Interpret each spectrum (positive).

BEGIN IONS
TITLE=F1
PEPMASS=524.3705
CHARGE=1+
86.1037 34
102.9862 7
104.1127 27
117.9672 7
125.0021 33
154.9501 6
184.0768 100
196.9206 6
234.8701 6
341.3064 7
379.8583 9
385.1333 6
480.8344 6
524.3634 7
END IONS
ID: Ion formula C26H55NO7P+; adduct and structure open. Likely class: Glycerophospholipids. Elutes at 3.7 min.
Peaks: 184.0768 C12H10NO+; 341.3064 C21H41O3+

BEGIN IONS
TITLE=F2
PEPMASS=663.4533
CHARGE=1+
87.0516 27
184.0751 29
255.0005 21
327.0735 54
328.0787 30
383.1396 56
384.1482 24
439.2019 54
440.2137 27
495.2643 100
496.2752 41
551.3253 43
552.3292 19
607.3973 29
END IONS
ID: Ion formula C42H64O4P+; adduct and structure open. Elutes at 4.6 min.
Peaks: 383.1396 C22H24O4P+; 439.2019 C26H32O4P+; 495.2643 C30H40O4P+; 607.3973 C38H56O4P+ (C4H8 lost)
Candidates for C42H63O4P [M+H]+, with the chance of each: Tris(2,4-di-tert-butylphenyl)phosphate, CC(C)(C)c1ccc(OP(=O)(Oc2ccc(C(C)(C)C)cc2C(C)(C)C)Oc2ccc(C(C)(C)C)cc2C(C)(C)C)c(C(C)(C)C)c1: 0.19; tris(2,6-ditert-butylphenyl) phosphate, CC(C)(C)c1cccc(C(C)(C)C)c1OP(=O)(Oc1c(C(C)(C)C)cccc1C(C)(C)C)Oc1c(C(C)(C)C)cccc1C(C)(C)C: 0.04; something else: 0.77

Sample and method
Instrument: impact
Sample: material: standard mix: sulfamethazine, sulfadimethoxine, sulfachloropyridazine, coumarin-314, sulfamethizole, amitriptyline; method: aqueous extract, LC-MS positive; run type: standard
Title: Leishmania major ear infection Apr 2017
